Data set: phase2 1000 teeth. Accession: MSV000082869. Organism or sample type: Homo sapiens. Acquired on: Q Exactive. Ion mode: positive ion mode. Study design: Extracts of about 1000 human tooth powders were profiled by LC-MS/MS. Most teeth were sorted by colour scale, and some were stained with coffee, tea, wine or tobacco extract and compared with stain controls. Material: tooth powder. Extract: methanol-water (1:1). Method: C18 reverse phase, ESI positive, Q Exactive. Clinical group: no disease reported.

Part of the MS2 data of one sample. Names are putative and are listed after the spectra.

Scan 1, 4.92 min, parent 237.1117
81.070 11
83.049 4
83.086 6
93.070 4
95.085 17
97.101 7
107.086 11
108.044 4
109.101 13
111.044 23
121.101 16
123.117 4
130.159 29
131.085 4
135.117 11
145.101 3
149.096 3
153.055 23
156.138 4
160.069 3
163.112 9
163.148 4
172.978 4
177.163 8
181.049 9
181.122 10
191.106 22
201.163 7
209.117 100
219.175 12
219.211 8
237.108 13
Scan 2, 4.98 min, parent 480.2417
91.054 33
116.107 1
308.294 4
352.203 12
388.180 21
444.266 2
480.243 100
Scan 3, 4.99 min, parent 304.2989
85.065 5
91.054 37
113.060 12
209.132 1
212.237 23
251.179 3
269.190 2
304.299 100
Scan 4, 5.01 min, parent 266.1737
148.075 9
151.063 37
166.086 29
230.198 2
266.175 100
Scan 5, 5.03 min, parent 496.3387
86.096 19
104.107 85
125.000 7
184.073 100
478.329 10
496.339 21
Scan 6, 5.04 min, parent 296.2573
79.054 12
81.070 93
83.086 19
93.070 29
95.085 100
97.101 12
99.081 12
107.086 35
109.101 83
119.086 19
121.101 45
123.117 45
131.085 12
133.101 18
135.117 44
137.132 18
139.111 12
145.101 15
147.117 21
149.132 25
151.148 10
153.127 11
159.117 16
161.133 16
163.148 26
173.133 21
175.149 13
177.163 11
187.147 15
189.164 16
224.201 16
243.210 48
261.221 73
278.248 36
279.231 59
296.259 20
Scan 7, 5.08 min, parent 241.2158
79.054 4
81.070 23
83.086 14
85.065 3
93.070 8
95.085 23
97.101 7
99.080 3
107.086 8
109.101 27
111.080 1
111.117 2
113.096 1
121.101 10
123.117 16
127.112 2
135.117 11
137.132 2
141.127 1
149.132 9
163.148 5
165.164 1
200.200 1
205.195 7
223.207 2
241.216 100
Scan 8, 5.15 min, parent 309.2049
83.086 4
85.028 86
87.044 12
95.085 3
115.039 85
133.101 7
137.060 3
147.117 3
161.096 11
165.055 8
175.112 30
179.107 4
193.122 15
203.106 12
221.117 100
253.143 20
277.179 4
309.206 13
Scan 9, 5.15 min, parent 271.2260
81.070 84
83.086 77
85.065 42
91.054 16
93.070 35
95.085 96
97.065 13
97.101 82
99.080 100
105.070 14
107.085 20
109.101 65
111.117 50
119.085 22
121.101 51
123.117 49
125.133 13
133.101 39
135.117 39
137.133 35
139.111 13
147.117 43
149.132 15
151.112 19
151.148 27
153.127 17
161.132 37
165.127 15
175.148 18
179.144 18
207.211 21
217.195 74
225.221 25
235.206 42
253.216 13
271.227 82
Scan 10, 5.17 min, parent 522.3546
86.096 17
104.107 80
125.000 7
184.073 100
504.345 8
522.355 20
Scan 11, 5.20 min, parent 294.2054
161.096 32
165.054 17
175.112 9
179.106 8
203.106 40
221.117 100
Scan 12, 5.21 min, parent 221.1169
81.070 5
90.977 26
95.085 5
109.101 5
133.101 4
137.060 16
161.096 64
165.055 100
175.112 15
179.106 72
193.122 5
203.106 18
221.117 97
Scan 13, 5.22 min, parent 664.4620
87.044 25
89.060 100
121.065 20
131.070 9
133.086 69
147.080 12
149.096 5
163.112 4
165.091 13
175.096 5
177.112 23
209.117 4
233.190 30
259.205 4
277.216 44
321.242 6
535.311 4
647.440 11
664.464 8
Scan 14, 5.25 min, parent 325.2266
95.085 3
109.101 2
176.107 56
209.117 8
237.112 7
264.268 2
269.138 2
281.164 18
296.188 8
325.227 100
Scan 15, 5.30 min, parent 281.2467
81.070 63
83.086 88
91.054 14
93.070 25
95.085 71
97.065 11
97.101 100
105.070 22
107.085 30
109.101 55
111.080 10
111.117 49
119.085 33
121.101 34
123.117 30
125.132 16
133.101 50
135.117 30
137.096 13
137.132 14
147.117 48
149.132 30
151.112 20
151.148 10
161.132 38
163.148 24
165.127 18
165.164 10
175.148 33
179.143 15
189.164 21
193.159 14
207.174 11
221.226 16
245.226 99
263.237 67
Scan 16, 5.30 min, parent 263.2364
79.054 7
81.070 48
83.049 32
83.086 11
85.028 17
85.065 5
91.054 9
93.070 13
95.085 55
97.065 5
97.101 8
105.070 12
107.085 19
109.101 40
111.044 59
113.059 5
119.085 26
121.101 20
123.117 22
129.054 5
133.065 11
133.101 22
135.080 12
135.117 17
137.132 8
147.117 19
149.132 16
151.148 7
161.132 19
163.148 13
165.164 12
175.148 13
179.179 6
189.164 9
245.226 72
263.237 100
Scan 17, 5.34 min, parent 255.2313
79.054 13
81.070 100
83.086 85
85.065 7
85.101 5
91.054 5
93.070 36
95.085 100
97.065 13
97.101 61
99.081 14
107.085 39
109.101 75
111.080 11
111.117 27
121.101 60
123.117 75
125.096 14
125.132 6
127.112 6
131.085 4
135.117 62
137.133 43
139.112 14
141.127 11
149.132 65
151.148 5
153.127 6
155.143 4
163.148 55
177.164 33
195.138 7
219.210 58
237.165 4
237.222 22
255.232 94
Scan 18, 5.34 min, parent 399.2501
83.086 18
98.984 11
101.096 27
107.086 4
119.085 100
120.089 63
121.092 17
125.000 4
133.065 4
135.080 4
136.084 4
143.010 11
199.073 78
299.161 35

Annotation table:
1 (237.1117): The ion is C13H17O4+.
Peaks:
  m/z 81.070 C6H9+ loss of C7H8O4
  m/z 83.049 C5H7O+ loss of C8H10O3
  m/z 83.086 C6H11+ loss of C7H6O4
  m/z 93.070 C7H9+ loss of C6H8O4
  m/z 95.085 C7H11+ loss of C6H6O4
  m/z 97.101 C7H13+ loss of C6H4O4
  m/z 107.086 C8H11+ loss of C5H6O4
  m/z 109.101 C8H13+ loss of C5H4O4
  m/z 111.044 C6H7O2+ loss of C7H10O2
  m/z 121.101 C9H13+ loss of C4H4O4
  m/z 123.117 C9H15+ loss of C4H2O4
  m/z 135.117 C10H15+ loss of C3H2O4
  m/z 153.055 C8H9O3+ loss of C5H8O
  m/z 163.112 C11H15O+ loss of C2H2O3
  m/z 181.049 C9H9O4+ loss of C4H8
  m/z 181.122 C11H17O2+ loss of C2O2
  m/z 191.106 C12H15O2+ loss of CH2O2
  m/z 209.117 C12H17O3+ loss of CO
Structure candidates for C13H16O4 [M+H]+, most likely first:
  CC1(C)CC(=O)C2=C(C1)OC1OC(=O)CC21C 11%
  CC1(C)CC(=O)C2=C(C1)OC1(CCC(=O)O1)C2 6%
  none of these 83%
2 (480.2417): No annotation.
3 (304.2989): [M]+ of C21H38N: Benzododecinium, CCCCCCCCCCCC[N+](C)(C)Cc1ccccc1, or an isomer much like it. Likely class: Benzene and substituted derivatives.
Peaks:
  m/z 91.054 C7H7+
  m/z 212.237 C14H30N+ loss of C7H8
  m/z 304.299 precursor
Structure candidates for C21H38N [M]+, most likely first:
  Benzododecinium, CCCCCCCCCCCC[N+](C)(C)Cc1ccccc1 97%
  none of these 3%
4 (266.1737): Likely formula C15H23NO3 ([M+H]+, ion C15H24NO3+). Likely class: Benzene and substituted derivatives.
Peaks:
  m/z 148.075 C9H10NO+ loss of C6H14O2
  m/z 151.063 C8H9NO2+•
  m/z 166.086 C9H12NO2+ loss of C6H12O
  m/z 266.175 precursor
Structure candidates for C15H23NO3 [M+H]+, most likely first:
  2-butoxyethyl 4-(dimethylamino)benzoate, CCCCOCCOC(=O)c1ccc(N(C)C)cc1 46%
  6-hydroxyhexyl 4-(dimethylamino)benzoate, CN(C)c1ccc(C(=O)OCCCCCCO)cc1 23%
  none of these 31%
5 (496.3387): Lipid: LPC 16:0 (C24H50NO7P, [M+H]+). Branching and the place of the chain on the backbone are not determined.
Peaks:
  m/z 86.096 C5H12N+
  m/z 104.107 C5H14NO+
  m/z 125.000 C2H6O4P+
  m/z 184.073 C5H15NO4P+
  m/z 478.329 C24H49NO6P+ loss of H2O
  m/z 496.339 precursor
6 (296.2573): The ion is C18H34NO2+.
Peaks:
  m/z 79.054 C6H7+
  m/z 81.070 C6H9+
  m/z 83.086 C6H11+
  m/z 93.070 C7H9+
  m/z 95.085 C7H11+
  m/z 97.101 C7H13+ loss of C11H21NO2
  m/z 99.081 C6H11O+ loss of C12H23NO
  m/z 107.086 C8H11+ loss of C10H23NO2
  m/z 109.101 C8H13+ loss of C10H21NO2
  m/z 119.086 C9H11+ loss of C9H23NO2
  m/z 121.101 C9H13+ loss of C9H21NO2
  m/z 123.117 C9H15+ loss of C9H19NO2
  m/z 131.085 C10H11+ loss of C8H23NO2
  m/z 133.101 C10H13+ loss of C8H21NO2
  m/z 135.117 C10H15+ loss of C8H19NO2
  m/z 137.132 C10H17+ loss of C8H17NO2
  m/z 139.111 C9H15O+ loss of C9H19NO
  m/z 145.101 C11H13+ loss of C7H21NO2
  m/z 147.117 C11H15+ loss of C7H19NO2
  m/z 149.132 C11H17+ loss of C7H17NO2
  m/z 151.148 C11H19+ loss of C7H15NO2
  m/z 153.127 C10H17O+ loss of C8H17NO
  m/z 159.117 C12H15+ loss of C6H19NO2
  m/z 161.133 C12H17+ loss of C6H17NO2
  m/z 163.148 C12H19+ loss of C6H15NO2
  m/z 177.163 C13H21+ loss of C5H13NO2
  m/z 224.201 C14H26NO+ loss of C4H8O
  m/z 243.210 C18H27+ loss of 2 H2O + NH3
  m/z 261.221 C18H29O+ loss of H2O + NH3
  m/z 278.248 C18H32NO+ loss of H2O
  m/z 279.231 C18H31O2+ loss of NH3
  m/z 296.259 precursor
7 (241.2158): The ion is C15H29O2+.
Peaks:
  m/z 79.054 C6H7+ loss of C9H22O2
  m/z 81.070 C6H9+ loss of C9H20O2
  m/z 83.086 C6H11+ loss of C9H18O2
  m/z 85.065 C5H9O+ loss of C10H20O
  m/z 93.070 C7H9+ loss of C8H20O2
  m/z 95.085 C7H11+ loss of C8H18O2
  m/z 97.101 C7H13+ loss of C8H16O2
  m/z 99.080 C6H11O+ loss of C9H18O
  m/z 107.086 C8H11+ loss of C7H18O2
  m/z 109.101 C8H13+ loss of C7H16O2
  m/z 111.117 C8H15+ loss of C7H14O2
  m/z 121.101 C9H13+ loss of C6H16O2
  m/z 123.117 C9H15+ loss of C6H14O2
  m/z 127.112 C8H15O+ loss of C7H14O
  m/z 137.132 C10H17+ loss of C5H12O2
  m/z 163.148 C12H19+ loss of C3H10O2
  m/z 165.164 C12H21+ loss of C3H8O2
  m/z 205.195 C15H25+ loss of 2 H2O
  m/z 241.216 precursor
8 (309.2049): The ion is C18H29O4+.
Peaks:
  m/z 85.028 C4H5O2+
  m/z 87.044 C4H7O2+
  m/z 115.039 C5H7O3+ loss of C13H22O
  m/z 133.101 C10H13+ loss of C8H16O4
  m/z 161.096 C11H13O+ loss of C7H16O3
  m/z 165.055 C9H9O3+ loss of C9H20O
  m/z 175.112 C12H15O+ loss of C6H14O3
  m/z 193.122 C12H17O2+ loss of C6H12O2
  m/z 221.117 C13H17O3+ loss of C5H12O
  m/z 253.143 C14H21O4+ loss of C4H8
  m/z 277.179 C17H25O3+ loss of CH4O
  m/z 309.206 precursor
9 (271.2260): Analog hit: 12-Hydroxy lauric acid | O=C(O)CCCCCCCCCCCO | [M+H]+ | delta +54.0470 | +C4H6. 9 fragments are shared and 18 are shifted. That gives C16H30O3 ([M+H]+). The scaffold is a hypothesis.
Peaks:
  m/z 81.070 C6H9+ loss of C10H22O3
  m/z 83.086 C6H11+ loss of C10H20O3
  m/z 85.065 C5H9O+ loss of C11H22O2
  m/z 93.070 C7H9+ loss of C9H22O3
  m/z 95.085 C7H11+ loss of C9H20O3
  m/z 97.065 C6H9O+ loss of C10H22O2
  m/z 97.101 C7H13+ loss of C9H18O3
  m/z 99.080 C6H11O+ loss of C10H20O2
  m/z 107.085 C8H11+ loss of C8H20O3
  m/z 109.101 C8H13+ loss of C8H18O3
  m/z 111.117 C8H15+ loss of C8H16O3
  m/z 121.101 C9H13+ loss of C7H18O3
  m/z 123.117 C9H15+ loss of C7H16O3
  m/z 125.133 C9H17+ loss of C7H14O3
  m/z 133.101 C10H13+ loss of C6H18O3
  m/z 135.117 C10H15+ loss of C6H16O3
  m/z 137.133 C10H17+ loss of C6H14O3
  m/z 139.111 C9H15O+ loss of C7H16O2
  m/z 147.117 C11H15+ loss of C5H16O3
  m/z 149.132 C11H17+ loss of C5H14O3
  m/z 151.148 C11H19+ loss of C5H12O3
  m/z 153.127 C10H17O+ loss of C6H14O2
  m/z 175.148 C13H19+ loss of C3H12O3
  m/z 217.195 C16H25+ loss of 3 H2O
  m/z 235.206 C16H27O+ loss of 2 H2O
  m/z 253.216 C16H29O2+ loss of H2O
  m/z 271.227 precursor
10 (522.3546): [M+H]+ of LPC 18:1, C26H52NO7P (rule-based lipid annotation).
Peaks:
  m/z 86.096 C5H12N+
  m/z 104.107 C5H14NO+
  m/z 125.000 C2H6O4P+
  m/z 184.073 C5H15NO4P+
  m/z 504.345 C26H51NO6P+ loss of H2O
  m/z 522.355 precursor
11 (294.2054): The ion is C17H28NO3+. Likely class: Benzene and substituted derivatives.
Peaks:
  m/z 161.096 C11H13O+ loss of C6H15NO2
  m/z 165.054 C9H9O3+ loss of C8H19N
  m/z 175.112 C12H15O+ loss of C5H13NO2
  m/z 179.106 C11H15O2+ loss of C6H13NO
  m/z 221.117 C13H17O3+ loss of C4H11N
12 (221.1169): The ion is C13H17O3+.
Peaks:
  m/z 81.070 C6H9+ loss of C7H8O3
  m/z 95.085 C7H11+ loss of C6H6O3
  m/z 109.101 C8H13+ loss of C5H4O3
  m/z 133.101 C10H13+ loss of C3H4O3
  m/z 137.060 C8H9O2+ loss of C5H8O
  m/z 161.096 C11H13O+ loss of C2H4O2
  m/z 165.055 C9H9O3+ loss of C4H8
  m/z 175.112 C12H15O+ loss of CH2O2
  m/z 179.106 C11H15O2+ loss of C2H2O
  m/z 193.122 C12H17O2+ loss of CO
  m/z 203.106 C13H15O2+ loss of H2O
  m/z 221.117 precursor
13 (664.4620): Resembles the [M+NH4]+ spectrum of Nonoxynol-9 (CCCCCCCCCc1ccc(OCCOCCOCCOCCOCCOCCOCCOCCOCCO)cc1, m/z 634.4525); the precursor differs by +CH2O. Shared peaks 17, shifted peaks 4. Likely C34H62O11, observed as [M+NH4]+. The scaffold is a hypothesis.
Peaks:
  m/z 87.044 C4H7O2+
  m/z 89.060 C4H9O2+
  m/z 121.065 C8H9O+
  m/z 131.070 C6H11O3+
  m/z 133.086 C6H13O3+
  m/z 147.080 C10H11O+
  m/z 149.096 C10H13O+
  m/z 163.112 C11H15O+
  m/z 165.091 C10H13O2+
  m/z 175.096 C8H15O4+
  m/z 177.112 C8H17O4+
  m/z 209.117 C12H17O3+
  m/z 277.216 C18H29O2+
  m/z 321.242 C20H33O3+
  m/z 664.464 precursor
14 (325.2266): The ion is C21H29N2O+. Likely class: Benzene and substituted derivatives.
Peaks:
  m/z 95.085 C7H11+
  m/z 109.101 C8H13+
  m/z 176.107 C11H14NO+ loss of C10H15N
  m/z 281.164 C18H21N2O+ loss of C3H8
  m/z 296.188 C19H24N2O+•
  m/z 325.227 precursor
15 (281.2467): The ion is C18H33O2+. Likely class: Fatty Acyls.
Peaks:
  m/z 81.070 C6H9+
  m/z 83.086 C6H11+ loss of C12H22O2
  m/z 91.054 C7H7+ loss of C11H26O2
  m/z 93.070 C7H9+ loss of C11H24O2
  m/z 95.085 C7H11+ loss of C11H22O2
  m/z 97.065 C6H9O+ loss of C12H24O
  m/z 97.101 C7H13+ loss of C11H20O2
  m/z 105.070 C8H9+ loss of C10H24O2
  m/z 107.085 C8H11+ loss of C10H22O2
  m/z 109.101 C8H13+ loss of C10H20O2
  m/z 111.080 C7H11O+ loss of C11H22O
  m/z 111.117 C8H15+ loss of C10H18O2
  m/z 119.085 C9H11+ loss of C9H22O2
  m/z 121.101 C9H13+ loss of C9H20O2
  m/z 123.117 C9H15+ loss of C9H18O2
  m/z 125.132 C9H17+ loss of C9H16O2
  m/z 133.101 C10H13+ loss of C8H20O2
  m/z 135.117 C10H15+ loss of C8H18O2
  m/z 137.096 C9H13O+ loss of C9H20O
  m/z 137.132 C10H17+ loss of C8H16O2
  m/z 147.117 C11H15+ loss of C7H18O2
  m/z 149.132 C11H17+ loss of C7H16O2
  m/z 151.112 C10H15O+ loss of C8H18O
  m/z 151.148 C11H19+ loss of C7H14O2
  m/z 163.148 C12H19+ loss of C6H14O2
  m/z 165.127 C11H17O+ loss of C7H16O
  m/z 165.164 C12H21+ loss of C6H12O2
  m/z 179.143 C12H19O+ loss of C6H14O
  m/z 193.159 C13H21O+ loss of C5H12O
  m/z 207.174 C14H23O+ loss of C4H10O
  m/z 221.226 C16H29+ loss of C2H4O2
  m/z 245.226 C18H29+ loss of 2 H2O
  m/z 263.237 C18H31O+ loss of H2O
16 (263.2364): The ion is C18H31O+.
Peaks:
  m/z 79.054 C6H7+ loss of C12H24O
  m/z 81.070 C6H9+ loss of C12H22O
  m/z 83.049 C5H7O+ loss of C13H24
  m/z 83.086 C6H11+ loss of C12H20O
  m/z 85.065 C5H9O+ loss of C13H22
  m/z 91.054 C7H7+ loss of C11H24O
  m/z 93.070 C7H9+ loss of C11H22O
  m/z 95.085 C7H11+ loss of C11H20O
  m/z 97.065 C6H9O+ loss of C12H22
  m/z 97.101 C7H13+ loss of C11H18O
  m/z 105.070 C8H9+ loss of C10H22O
  m/z 107.085 C8H11+ loss of C10H20O
  m/z 109.101 C8H13+ loss of C10H18O
  m/z 119.085 C9H11+ loss of C9H20O
  m/z 121.101 C9H13+ loss of C9H18O
  m/z 123.117 C9H15+ loss of C9H16O
  m/z 133.101 C10H13+ loss of C8H18O
  m/z 135.080 C9H11O+ loss of C9H20
  m/z 135.117 C10H15+ loss of C8H16O
  m/z 137.132 C10H17+ loss of C8H14O
  m/z 147.117 C11H15+ loss of C7H16O
  m/z 149.132 C11H17+ loss of C7H14O
  m/z 151.148 C11H19+ loss of C7H12O
  m/z 161.132 C12H17+ loss of C6H14O
  m/z 163.148 C12H19+ loss of C6H12O
  m/z 165.164 C12H21+ loss of C6H10O
  m/z 175.148 C13H19+ loss of C5H12O
  m/z 179.179 C13H23+ loss of C5H8O
  m/z 189.164 C14H21+ loss of C4H10O
  m/z 245.226 C18H29+ loss of H2O
  m/z 263.237 precursor
17 (255.2313): The ion is C16H31O2+.
Peaks:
  m/z 79.054 C6H7+ loss of C10H24O2
  m/z 81.070 C6H9+ loss of C10H22O2
  m/z 83.086 C6H11+ loss of C10H20O2
  m/z 85.065 C5H9O+ loss of C11H22O
  m/z 85.101 C6H13+ loss of C10H18O2
  m/z 91.054 C7H7+ loss of C9H24O2
  m/z 93.070 C7H9+ loss of C9H22O2
  m/z 95.085 C7H11+ loss of C9H20O2
  m/z 97.065 C6H9O+ loss of C10H22O
  m/z 97.101 C7H13+ loss of C9H18O2
  m/z 99.081 C6H11O+ loss of C10H20O
  m/z 107.085 C8H11+ loss of C8H20O2
  m/z 109.101 C8H13+ loss of C8H18O2
  m/z 111.080 C7H11O+ loss of C9H20O
  m/z 111.117 C8H15+ loss of C8H16O2
  m/z 121.101 C9H13+ loss of C7H18O2
  m/z 123.117 C9H15+ loss of C7H16O2
  m/z 125.096 C8H13O+ loss of C8H18O
  m/z 125.132 C9H17+ loss of C7H14O2
  m/z 127.112 C8H15O+ loss of C8H16O
  m/z 135.117 C10H15+ loss of C6H16O2
  m/z 137.133 C10H17+ loss of C6H14O2
  m/z 139.112 C9H15O+ loss of C7H16O
  m/z 141.127 C9H17O+ loss of C7H14O
  m/z 151.148 C11H19+ loss of C5H12O2
  m/z 153.127 C10H17O+ loss of C6H14O
  m/z 155.143 C10H19O+ loss of C6H12O
  m/z 177.164 C13H21+ loss of C3H10O2
  m/z 219.210 C16H27+ loss of 2 H2O
  m/z 237.222 C16H29O+ loss of H2O
  m/z 255.232 precursor
18 (399.2501): C18H39O7P, seen as [M+H]+; assigned to Tri(butoxyethyl)phosphate, CCCCOCCOP(=O)(OCCOCCCC)OCCOCCCC.
Peaks:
  m/z 83.086 C6H11+
  m/z 98.984 H4O4P+
  m/z 101.096 C6H13O+ (*CCOCCCC)
  m/z 119.085 C9H11+
  m/z 143.010 C2H8O5P+
  m/z 199.073 C6H16O5P+
  m/z 299.161 C12H28O6P+ (*OP(=O)(OCCOCCCC)OCCOCCCC)
Structure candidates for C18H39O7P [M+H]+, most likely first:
  Tri(butoxyethyl)phosphate, CCCCOCCOP(=O)(OCCOCCCC)OCCOCCCC 92%
  none of these 8%
